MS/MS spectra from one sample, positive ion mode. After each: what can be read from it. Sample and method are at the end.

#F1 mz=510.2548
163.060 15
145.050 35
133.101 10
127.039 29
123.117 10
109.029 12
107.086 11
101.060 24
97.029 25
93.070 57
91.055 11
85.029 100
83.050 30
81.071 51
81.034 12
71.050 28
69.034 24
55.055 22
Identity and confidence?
Likely formula C22H36O12 ([M+NH4]+, ion C22H40NO12+). Energy setting: 27.5.
Fragment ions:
55.055 C4H7+
69.034 C4H5O+
71.050 C4H7O+
81.034 C5H5O+
81.071 C6H9+
83.050 C5H7O+
85.029 C4H5O2+
91.055 C7H7+
93.070 C7H9+
97.029 C5H5O2+
101.060 C5H9O2+
107.086 C8H11+
109.029 C6H5O2+
123.117 C9H15+
127.039 C6H7O3+
133.101 C10H13+
145.050 C6H9O4+
163.060 C6H11O5+

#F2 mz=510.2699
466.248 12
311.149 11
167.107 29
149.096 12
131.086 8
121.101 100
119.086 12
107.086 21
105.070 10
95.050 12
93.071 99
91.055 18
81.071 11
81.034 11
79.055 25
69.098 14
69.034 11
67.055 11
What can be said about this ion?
Likely formula C26H36O9 ([M+NH4]+, ion C26H40NO9+). Energy setting: 27.5.
Fragment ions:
67.055 C5H7+
69.034 C4H5O+
79.055 C6H7+
81.034 C5H5O+
81.071 C6H9+
91.055 C7H7+
93.071 C7H9+
95.050 C6H7O+
105.070 C8H9+
107.086 C8H11+
119.086 C9H11+
121.101 C9H13+
131.086 C10H11+
149.096 C10H13O+
167.107 C10H15O2+
311.149 C16H23O6+

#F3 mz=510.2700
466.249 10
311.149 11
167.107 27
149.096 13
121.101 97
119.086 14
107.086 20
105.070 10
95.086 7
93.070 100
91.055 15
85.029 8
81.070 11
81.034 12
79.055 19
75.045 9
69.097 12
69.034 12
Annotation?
Likely formula C26H36O9 ([M+NH4]+, ion C26H40NO9+). Energy setting: 27.5.
Fragment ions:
69.034 C4H5O+
75.045 C3H7O2+
79.055 C6H7+
81.034 C5H5O+
81.070 C6H9+
85.029 C4H5O2+
91.055 C7H7+
93.070 C7H9+
95.086 C7H11+
105.070 C8H9+
107.086 C8H11+
119.086 C9H11+
121.101 C9H13+
149.096 C10H13O+
167.107 C10H15O2+
311.149 C16H23O6+

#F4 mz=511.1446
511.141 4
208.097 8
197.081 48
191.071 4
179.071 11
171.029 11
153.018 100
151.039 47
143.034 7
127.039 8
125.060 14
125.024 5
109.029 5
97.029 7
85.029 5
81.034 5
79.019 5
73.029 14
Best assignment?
Likely formula C23H26O13 ([M+H]+, ion C23H27O13+). Energy setting: 27.5.
Fragment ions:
73.029 C3H5O2+
79.019 C5H3O+
81.034 C5H5O+
85.029 C4H5O2+
97.029 C5H5O2+
109.029 C6H5O2+
125.024 C6H5O3+
125.060 C7H9O2+
127.039 C6H7O3+
143.034 C6H7O4+
151.039 C8H7O3+
153.018 C7H5O4+
171.029 C7H7O5+
179.071 C10H11O3+
191.071 C11H11O3+
197.081 C10H13O4+
511.141 precursor

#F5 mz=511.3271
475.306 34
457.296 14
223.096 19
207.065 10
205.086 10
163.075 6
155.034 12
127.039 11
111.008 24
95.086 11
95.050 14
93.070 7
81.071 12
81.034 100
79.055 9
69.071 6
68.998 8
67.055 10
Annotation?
Composition C28H47O8+; not identified further. Energy setting: 27.5.
Fragment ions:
67.055 C5H7+
68.998 C3HO2+
69.071 C5H9+
79.055 C6H7+
81.034 C5H5O+
81.071 C6H9+
93.070 C7H9+
95.050 C6H7O+
95.086 C7H11+
111.008 C5H3O3+
127.039 C6H7O3+
155.034 C7H7O4+
163.075 C10H11O2+
205.086 C12H13O3+
207.065 C11H11O4+
223.096 C12H15O4+
457.296 C28H41O5+
475.306 C28H43O6+

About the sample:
Species named by the depositors: Persicaria chinensis
Acquired on: Q Exactive
Study: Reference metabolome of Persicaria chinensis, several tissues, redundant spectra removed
